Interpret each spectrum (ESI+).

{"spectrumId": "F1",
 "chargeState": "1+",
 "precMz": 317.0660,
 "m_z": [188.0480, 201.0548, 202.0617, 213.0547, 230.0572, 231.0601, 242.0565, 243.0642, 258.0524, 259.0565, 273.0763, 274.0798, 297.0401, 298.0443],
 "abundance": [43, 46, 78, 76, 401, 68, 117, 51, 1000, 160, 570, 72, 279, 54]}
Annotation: Ion formula C16H13O7+; adduct and structure open. Retention time: 215 s.
Peaks:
- m/z 273.0763 C15H13O5+ (loss of CO2)
- m/z 258.0524 C14H10O5+•
- m/z 243.0642 C14H11O4+ (loss of C2H2O3)
- m/z 242.0565 C14H10O4+•
- m/z 230.0572 C13H10O4+•
- m/z 213.0547 C13H9O3+
- m/z 201.0548 C12H9O3+

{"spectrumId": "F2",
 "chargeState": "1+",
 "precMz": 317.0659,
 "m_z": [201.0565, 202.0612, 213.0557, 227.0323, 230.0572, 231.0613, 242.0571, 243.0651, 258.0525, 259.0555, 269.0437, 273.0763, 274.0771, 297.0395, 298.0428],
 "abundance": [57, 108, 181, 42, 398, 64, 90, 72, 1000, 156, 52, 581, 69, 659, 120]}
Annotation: Ion formula C16H13O7+; adduct and structure open. Retention time: 217 s.
Peaks:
- m/z 273.0763 C15H13O5+ (loss of CO2)
- m/z 269.0437 C15H9O5+ (loss of CH4O2)
- m/z 258.0525 C14H10O5+•
- m/z 243.0651 C14H11O4+ (loss of C2H2O3)
- m/z 230.0572 C13H10O4+•

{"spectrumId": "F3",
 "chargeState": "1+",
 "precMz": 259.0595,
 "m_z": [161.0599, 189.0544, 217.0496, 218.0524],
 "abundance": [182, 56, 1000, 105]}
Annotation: C14H11O5+; most likely C14H10O5 as [M+H]+. No structure assigned. Retention time: 221 s.
Chance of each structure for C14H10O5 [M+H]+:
- 8,10-dihydroxy-5-methylbenzo[h]chromene-2,4-dione, Cc1cc2cc(O)cc(O)c2c2c1C(=O)CC(=O)O2, p=30%
- none of these, p=70%
Peaks:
- m/z 217.0496 C12H9O4+ (loss of C2H2O)
- m/z 189.0544 C11H9O3+ (loss of C3H2O2)
- m/z 161.0599 C10H9O2+ (loss of C4H2O3)

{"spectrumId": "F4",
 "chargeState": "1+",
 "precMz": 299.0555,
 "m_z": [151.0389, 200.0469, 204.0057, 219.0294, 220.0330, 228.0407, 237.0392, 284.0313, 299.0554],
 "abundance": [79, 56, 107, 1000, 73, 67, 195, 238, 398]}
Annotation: Tentative composition C16H11O6+. Retention time: 225 s.
Peaks:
- m/z 299.0554 precursor
- m/z 284.0313 C15H8O6+•
- m/z 219.0294 C11H7O5+ (loss of C5H4O)
- m/z 151.0389 C8H7O3+

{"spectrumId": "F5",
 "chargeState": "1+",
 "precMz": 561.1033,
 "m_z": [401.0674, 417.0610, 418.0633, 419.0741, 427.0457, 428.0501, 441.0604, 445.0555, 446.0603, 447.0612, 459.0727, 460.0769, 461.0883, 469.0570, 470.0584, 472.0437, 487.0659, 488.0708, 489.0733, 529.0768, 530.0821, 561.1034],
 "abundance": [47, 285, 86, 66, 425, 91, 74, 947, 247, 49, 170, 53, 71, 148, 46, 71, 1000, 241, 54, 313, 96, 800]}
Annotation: C29H21O12+; most likely C29H20O12 as [M+H]+. No structure assigned. Retention time: 237 s.
Peaks:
- m/z 561.1034 precursor
- m/z 529.0768 C28H17O11+ (loss of CH4O)
- m/z 487.0659 C26H15O10+ (loss of C3H6O2)
- m/z 445.0555 C24H13O9+
- m/z 441.0604 C25H13O8+
- m/z 419.0741 C23H15O8+
- m/z 417.0610 C23H13O8+

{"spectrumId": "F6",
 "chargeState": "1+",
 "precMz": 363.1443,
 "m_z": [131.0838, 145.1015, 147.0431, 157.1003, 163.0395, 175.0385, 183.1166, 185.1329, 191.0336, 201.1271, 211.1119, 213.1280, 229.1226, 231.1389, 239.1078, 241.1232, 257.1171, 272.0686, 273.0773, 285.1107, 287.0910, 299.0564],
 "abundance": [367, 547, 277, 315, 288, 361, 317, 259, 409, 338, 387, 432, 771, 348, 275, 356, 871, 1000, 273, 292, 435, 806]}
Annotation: C19H23O7+; most likely C19H22O7 as [M+H]+. No structure assigned. Retention time: 237 s.
Chance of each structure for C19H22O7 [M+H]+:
- Nagilactone C, CC(C)c1oc(=O)cc2c1C(O)C1OC(=O)C3(C)C(O)C4OC4C2(C)C13, p=9%
- COC(=O)C=CC12OC1C1OC(=O)C3(C)CCCC(C)(C2=CC(=O)O)C13, p=4%
- COC(=O)CC1OC(=O)C=C2C3(C)CCCC4(C)C(=O)OC(C43)C3OC213, p=3%
- none of these, p=84%
Peaks:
- m/z 287.0910 C16H15O5+ (loss of C3H8O2)
- m/z 272.0686 C15H12O5+•
- m/z 257.1171 C16H17O3+
- m/z 229.1226 C15H17O2+
- m/z 213.1280 C15H17O+
- m/z 211.1119 C15H15O+
- m/z 201.1271 C14H17O+
- m/z 191.0336 C10H7O4+
- m/z 185.1329 C14H17+
- m/z 183.1166 C14H15+
- m/z 175.0385 C10H7O3+
- m/z 163.0395 C9H7O3+
- m/z 157.1003 C12H13+
- m/z 147.0431 C9H7O2+
- m/z 145.1015 C11H13+

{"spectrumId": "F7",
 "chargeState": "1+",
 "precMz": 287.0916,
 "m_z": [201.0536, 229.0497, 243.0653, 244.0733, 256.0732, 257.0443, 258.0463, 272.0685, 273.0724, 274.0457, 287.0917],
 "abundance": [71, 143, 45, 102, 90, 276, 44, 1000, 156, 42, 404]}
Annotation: Ion formula C16H15O5+; adduct and structure open. Retention time: 239 s.
Peaks:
- m/z 287.0917 precursor
- m/z 272.0685 C15H12O5+•
- m/z 257.0443 C14H9O5+ (loss of C2H6)
- m/z 244.0733 C14H12O4+•
- m/z 243.0653 C14H11O4+ (loss of C2H4O)
- m/z 229.0497 C13H9O4+ (loss of C3H6O)
- m/z 201.0536 C12H9O3+ (loss of C4H6O2)

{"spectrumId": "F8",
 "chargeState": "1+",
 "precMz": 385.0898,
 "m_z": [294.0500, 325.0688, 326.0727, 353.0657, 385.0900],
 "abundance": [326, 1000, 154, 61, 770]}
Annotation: [M+Na]+ of methyl asterrate (C18H18O8); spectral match. COC(=O)c1cc(O)cc(OC)c1Oc1cc(C)cc(O)c1C(=O)OC. Belongs to Benzenoids > Benzene and substituted derivatives. Retention time: 242 s.
Peaks:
- m/z 385.0900 precursor
- m/z 325.0688 C16H14NaO6+ (loss of C2H4O2)
- m/z 294.0500 C15H11NaO5+•

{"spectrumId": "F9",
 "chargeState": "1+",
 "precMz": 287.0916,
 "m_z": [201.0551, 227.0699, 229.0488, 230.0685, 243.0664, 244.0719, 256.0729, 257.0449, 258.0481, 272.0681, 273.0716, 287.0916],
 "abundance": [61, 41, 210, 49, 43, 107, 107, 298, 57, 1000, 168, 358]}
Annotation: Ion formula C16H15O5+; adduct and structure open. Retention time: 243 s.
Peaks:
- m/z 287.0916 precursor
- m/z 272.0681 C15H12O5+•
- m/z 257.0449 C14H9O5+ (loss of C2H6)
- m/z 256.0729 C15H12O4+•
- m/z 244.0719 C14H12O4+•
- m/z 229.0488 C13H9O4+ (loss of C3H6O)
- m/z 227.0699 C14H11O3+ (loss of C2H4O2)
- m/z 201.0551 C12H9O3+ (loss of C4H6O2)

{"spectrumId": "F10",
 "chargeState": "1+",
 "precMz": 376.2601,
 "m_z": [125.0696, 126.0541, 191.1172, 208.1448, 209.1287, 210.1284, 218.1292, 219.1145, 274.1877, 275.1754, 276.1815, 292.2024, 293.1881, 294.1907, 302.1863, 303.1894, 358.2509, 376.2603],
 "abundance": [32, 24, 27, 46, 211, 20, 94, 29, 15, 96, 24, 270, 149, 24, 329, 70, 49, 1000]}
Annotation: Ion formula C21H34N3O3+; adduct and structure open. Likely class: Benzene and substituted derivatives. Retention time: 266 s.
Peaks:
- m/z 376.2603 precursor
- m/z 302.1863 C17H24N3O2+ (loss of C4H10O)
- m/z 293.1881 C19H23N3+•
- m/z 292.2024 C16H26N3O2+ (loss of C5H8O)
- m/z 275.1754 C16H23N2O2+
- m/z 218.1292 C12H16N3O+
- m/z 209.1287 C11H17N2O2+
- m/z 208.1448 C11H18N3O+
- m/z 191.1172 C11H15N2O+
- m/z 126.0541 C6H8NO2+

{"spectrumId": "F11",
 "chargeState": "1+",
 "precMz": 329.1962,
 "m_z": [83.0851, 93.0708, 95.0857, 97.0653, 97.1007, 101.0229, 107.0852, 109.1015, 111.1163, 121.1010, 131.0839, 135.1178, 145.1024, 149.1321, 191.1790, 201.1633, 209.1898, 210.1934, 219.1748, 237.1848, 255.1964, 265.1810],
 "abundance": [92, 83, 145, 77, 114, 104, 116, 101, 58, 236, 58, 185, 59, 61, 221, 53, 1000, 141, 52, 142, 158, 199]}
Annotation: Tentative: 2-[(1S)-1-carboxyundecyl]-5-oxotetrahydrofuran-2-carboxylic acid (C17H28O6, [M+H]+), CCCCCCCCCCC(C(=O)O)C1(C(=O)O)CCC(=O)O1, or a close isomer. Chain isomers are possible. (Organic acids and derivatives / Carboxylic acids and derivatives). Retention time: 276 s.
Peaks:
- m/z 237.1848 C15H25O2+ (loss of C2H4O4)
- m/z 219.1748 C15H23O+
- m/z 209.1898 C14H25O+
- m/z 201.1633 C15H21+
- m/z 191.1790 C14H23+
- m/z 121.1010 C9H13+
- m/z 111.1163 C8H15+
- m/z 109.1015 C8H13+
- m/z 107.0852 C8H11+
- m/z 101.0229 C4H5O3+
- m/z 97.0653 C6H9O+
- m/z 95.0857 C7H11+
- m/z 83.0851 C6H11+

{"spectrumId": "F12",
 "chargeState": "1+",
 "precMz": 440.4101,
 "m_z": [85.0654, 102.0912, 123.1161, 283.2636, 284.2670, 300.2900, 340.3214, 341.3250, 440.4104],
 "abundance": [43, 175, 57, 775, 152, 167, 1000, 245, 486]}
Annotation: C27H54NO3+; most likely C27H53NO3 as [M+H]+. No structure assigned. Retention time: 311 s.
Chance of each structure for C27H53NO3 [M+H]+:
- CCCCCCCCCCCCCCCC(=O)OCCN1C(C)(C)CC(O)CC1(C)C (in silico), p=20%
- none of these, p=80%
Peaks:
- m/z 440.4104 precursor
- m/z 340.3214 C21H42NO2+
- m/z 300.2900 C18H38NO2+
- m/z 283.2636 C18H35O2+
- m/z 123.1161 C9H15+
- m/z 102.0912 C5H12NO+
- m/z 85.0654 C5H9O+

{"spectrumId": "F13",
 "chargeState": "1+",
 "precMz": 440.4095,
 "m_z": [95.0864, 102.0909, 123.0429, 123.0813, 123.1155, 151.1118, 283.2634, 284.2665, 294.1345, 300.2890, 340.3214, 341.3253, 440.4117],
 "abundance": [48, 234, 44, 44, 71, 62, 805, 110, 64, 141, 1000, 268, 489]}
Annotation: C27H54NO3+; most likely C27H53NO3 as [M+H]+. No structure assigned. Retention time: 313 s.
Chance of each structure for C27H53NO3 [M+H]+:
- CCCCCCCCCCCCCCCC(=O)OCCN1C(C)(C)CC(O)CC1(C)C (in silico), p=20%
- none of these, p=80%
Peaks:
- m/z 440.4117 precursor
- m/z 340.3214 C21H42NO2+
- m/z 300.2890 C18H38NO2+
- m/z 283.2634 C18H35O2+
- m/z 151.1118 C10H15O+
- m/z 123.0813 C8H11O+
- m/z 102.0909 C5H12NO+
- m/z 95.0864 C7H11+

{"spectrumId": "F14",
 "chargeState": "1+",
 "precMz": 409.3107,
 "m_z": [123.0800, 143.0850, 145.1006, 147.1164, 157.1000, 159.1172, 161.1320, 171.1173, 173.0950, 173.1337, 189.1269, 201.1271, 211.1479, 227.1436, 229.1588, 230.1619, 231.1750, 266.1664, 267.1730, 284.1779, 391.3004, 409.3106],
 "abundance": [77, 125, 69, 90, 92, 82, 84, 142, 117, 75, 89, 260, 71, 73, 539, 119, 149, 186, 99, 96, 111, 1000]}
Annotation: Tentative composition C28H41O2+. Retention time: 372 s.
Peaks:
- m/z 409.3106 precursor
- m/z 391.3004 C28H39O+ (loss of H2O)
- m/z 284.1779 C19H24O2+•
- m/z 266.1664 C19H22O+•
- m/z 231.1750 C16H23O+
- m/z 229.1588 C16H21O+
- m/z 227.1436 C16H19O+
- m/z 211.1479 C16H19+
- m/z 201.1271 C14H17O+
- m/z 189.1269 C13H17O+
- m/z 173.0950 C12H13O+
- m/z 171.1173 C13H15+
- m/z 161.1320 C12H17+
- m/z 159.1172 C12H15+
- m/z 147.1164 C11H15+
- m/z 145.1006 C11H13+
- m/z 143.0850 C11H11+
- m/z 123.0800 C8H11O+

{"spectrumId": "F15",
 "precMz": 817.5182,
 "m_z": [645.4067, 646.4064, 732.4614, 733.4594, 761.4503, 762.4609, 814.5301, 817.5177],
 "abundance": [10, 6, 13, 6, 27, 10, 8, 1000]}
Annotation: Not annotated. Retention time: 398 s.

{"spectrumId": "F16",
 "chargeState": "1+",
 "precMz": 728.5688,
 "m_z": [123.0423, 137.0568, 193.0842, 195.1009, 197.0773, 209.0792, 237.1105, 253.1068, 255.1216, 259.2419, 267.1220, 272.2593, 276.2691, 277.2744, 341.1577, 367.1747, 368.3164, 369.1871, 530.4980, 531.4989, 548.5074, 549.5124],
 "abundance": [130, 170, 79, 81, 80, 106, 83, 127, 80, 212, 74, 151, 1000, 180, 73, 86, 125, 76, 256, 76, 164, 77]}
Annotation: C41H78NO9+; most likely C41H77NO9 as [M+H]+. No structure assigned. Likely class: Sphingolipids. Retention time: 431 s.
Peaks:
- m/z 368.3164 C22H42NO3+
- m/z 367.1747 C19H27O7+
- m/z 276.2691 C19H34N+
- m/z 267.1220 C14H19O5+
- m/z 259.2419 C19H31+
- m/z 255.1216 C13H19O5+
- m/z 253.1068 C13H17O5+
- m/z 195.1009 C11H15O3+

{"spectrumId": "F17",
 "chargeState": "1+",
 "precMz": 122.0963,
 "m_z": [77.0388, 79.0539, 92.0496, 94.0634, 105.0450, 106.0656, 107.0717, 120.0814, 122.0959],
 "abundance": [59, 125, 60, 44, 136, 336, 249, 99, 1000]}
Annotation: C8H12N+; most likely C8H11N as [M+H]+. No structure assigned. Likely class: Pyridines and derivatives. Retention time: 436 s.
Chance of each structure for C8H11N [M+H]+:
- 2,4,6-Trimethylpyridine, Cc1cc(C)nc(C)c1, p=38%
- 2,3,6-trimethylpyridine, Cc1ccc(C)c(C)n1, p=4%
- none of these, p=58%
Peaks:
- m/z 122.0959 precursor
- m/z 106.0656 C7H8N+ (loss of CH4)
- m/z 92.0496 C6H6N+ (loss of C2H6)
- m/z 79.0539 C6H7+ (loss of C2H5N)
- m/z 77.0388 C6H5+ (loss of C2H7N)

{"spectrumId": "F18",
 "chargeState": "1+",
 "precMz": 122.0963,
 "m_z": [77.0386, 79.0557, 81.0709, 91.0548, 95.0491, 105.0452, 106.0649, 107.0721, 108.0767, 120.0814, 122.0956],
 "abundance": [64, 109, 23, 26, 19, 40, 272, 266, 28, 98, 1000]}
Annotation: C8H12N+; most likely C8H11N as [M+H]+. No structure assigned. Retention time: 450 s.
Chance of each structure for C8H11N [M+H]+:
- 2,4,6-Trimethylpyridine, Cc1cc(C)nc(C)c1, p=38%
- 2,3,6-trimethylpyridine, Cc1ccc(C)c(C)n1, p=4%
- none of these, p=58%
Peaks:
- m/z 122.0956 precursor
- m/z 107.0721 C7H9N+•
- m/z 106.0649 C7H8N+ (loss of CH4)
- m/z 91.0548 C7H7+ (loss of CH5N)
- m/z 77.0386 C6H5+ (loss of C2H7N)

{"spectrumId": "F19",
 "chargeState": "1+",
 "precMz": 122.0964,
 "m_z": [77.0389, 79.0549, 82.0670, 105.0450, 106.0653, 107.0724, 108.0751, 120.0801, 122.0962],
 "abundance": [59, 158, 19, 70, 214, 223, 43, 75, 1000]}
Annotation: C8H12N+; most likely C8H11N as [M+H]+. No structure assigned. Likely class: Pyridines and derivatives. Retention time: 456 s.
Chance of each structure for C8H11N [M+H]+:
- 2,4,6-Trimethylpyridine, Cc1cc(C)nc(C)c1, p=38%
- 2,3,6-trimethylpyridine, Cc1ccc(C)c(C)n1, p=4%
- none of these, p=58%
Peaks:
- m/z 122.0962 precursor
- m/z 107.0724 C7H9N+•
- m/z 106.0653 C7H8N+ (loss of CH4)
- m/z 79.0549 C6H7+ (loss of C2H5N)
- m/z 77.0389 C6H5+ (loss of C2H7N)

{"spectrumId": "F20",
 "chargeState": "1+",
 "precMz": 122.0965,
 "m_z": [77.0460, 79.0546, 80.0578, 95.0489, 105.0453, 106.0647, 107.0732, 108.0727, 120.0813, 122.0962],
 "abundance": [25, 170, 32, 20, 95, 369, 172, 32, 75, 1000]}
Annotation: C8H12N+; most likely C8H11N as [M+H]+. No structure assigned. Likely class: Pyridines and derivatives. Retention time: 487 s.
Chance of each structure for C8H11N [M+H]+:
- 2,4,6-Trimethylpyridine, Cc1cc(C)nc(C)c1, p=38%
- 2,3,6-trimethylpyridine, Cc1ccc(C)c(C)n1, p=4%
- none of these, p=58%
Peaks:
- m/z 122.0962 precursor
- m/z 107.0732 C7H9N+•
- m/z 106.0647 C7H8N+ (loss of CH4)
- m/z 79.0546 C6H7+ (loss of C2H5N)

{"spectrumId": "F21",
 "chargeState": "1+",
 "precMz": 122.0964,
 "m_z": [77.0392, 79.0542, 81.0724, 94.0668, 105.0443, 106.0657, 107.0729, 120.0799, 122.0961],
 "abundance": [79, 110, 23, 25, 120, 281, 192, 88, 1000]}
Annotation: C8H12N+; most likely C8H11N as [M+H]+. No structure assigned. Likely class: Pyridines and derivatives. Retention time: 491 s.
Chance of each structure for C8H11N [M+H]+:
- 2,4,6-Trimethylpyridine, Cc1cc(C)nc(C)c1, p=38%
- 2,3,6-trimethylpyridine, Cc1ccc(C)c(C)n1, p=4%
- none of these, p=58%
Peaks:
- m/z 122.0961 precursor
- m/z 107.0729 C7H9N+•
- m/z 106.0657 C7H8N+ (loss of CH4)
- m/z 79.0542 C6H7+ (loss of C2H5N)
- m/z 77.0392 C6H5+ (loss of C2H7N)

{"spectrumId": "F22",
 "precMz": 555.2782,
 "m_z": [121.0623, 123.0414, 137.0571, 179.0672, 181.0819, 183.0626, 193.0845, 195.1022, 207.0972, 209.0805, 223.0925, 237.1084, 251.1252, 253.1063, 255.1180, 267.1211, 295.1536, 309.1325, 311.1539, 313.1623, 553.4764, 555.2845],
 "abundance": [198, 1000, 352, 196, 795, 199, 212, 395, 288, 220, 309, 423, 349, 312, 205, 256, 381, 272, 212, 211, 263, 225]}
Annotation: Unassigned. Retention time: 513 s.

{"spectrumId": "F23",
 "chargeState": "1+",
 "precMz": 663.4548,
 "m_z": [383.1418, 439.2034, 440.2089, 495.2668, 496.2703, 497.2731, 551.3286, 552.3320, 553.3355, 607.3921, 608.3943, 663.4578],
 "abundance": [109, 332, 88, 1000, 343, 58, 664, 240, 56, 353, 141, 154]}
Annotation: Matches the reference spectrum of Tris(2,4-di-tert-butylphenyl)phosphate. Formula C42H63O4P, ion [M+H]+, structure CC(C)(C)c1ccc(OP(=O)(Oc2ccc(C(C)(C)C)cc2C(C)(C)C)Oc2ccc(C(C)(C)C)cc2C(C)(C)C)c(C(C)(C)C)c1. Class: Organic acids and derivatives / Organic phosphoric acids and derivatives. Retention time: 516 s.
Peaks:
- m/z 663.4578 precursor
- m/z 607.3921 C38H56O4P+ (loss of C4H8)
- m/z 551.3286 C34H48O4P+
- m/z 495.2668 C30H40O4P+
- m/z 439.2034 C26H32O4P+
- m/z 383.1418 C22H24O4P+

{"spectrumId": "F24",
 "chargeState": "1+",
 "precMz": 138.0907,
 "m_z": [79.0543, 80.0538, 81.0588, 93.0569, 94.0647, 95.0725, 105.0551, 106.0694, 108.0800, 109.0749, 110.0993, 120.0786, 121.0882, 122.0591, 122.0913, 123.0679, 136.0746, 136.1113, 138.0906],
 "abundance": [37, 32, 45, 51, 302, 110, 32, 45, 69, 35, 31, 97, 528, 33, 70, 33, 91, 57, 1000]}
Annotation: C8H12NO+; most likely C8H11NO as [M+H]+. No structure assigned. Retention time: 546 s.
Peaks:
- m/z 138.0906 precursor
- m/z 122.0591 C7H8NO+ (loss of CH4)
- m/z 121.0882 C8H11N+•
- m/z 108.0800 C7H10N+ (loss of CH2O)
- m/z 94.0647 C6H8N+ (loss of C2H4O)
- m/z 79.0543 C6H7+ (loss of C2H5NO)

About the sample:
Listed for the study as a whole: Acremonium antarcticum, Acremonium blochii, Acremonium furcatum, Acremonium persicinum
Acquired on: impact HD
Preparation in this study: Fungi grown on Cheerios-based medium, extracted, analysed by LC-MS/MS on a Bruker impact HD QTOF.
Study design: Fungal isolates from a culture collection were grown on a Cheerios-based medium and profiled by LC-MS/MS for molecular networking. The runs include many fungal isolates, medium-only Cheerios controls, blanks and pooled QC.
Medium: Cheerios-based medium
Method: LC-MS/MS, Bruker impact HD
Project: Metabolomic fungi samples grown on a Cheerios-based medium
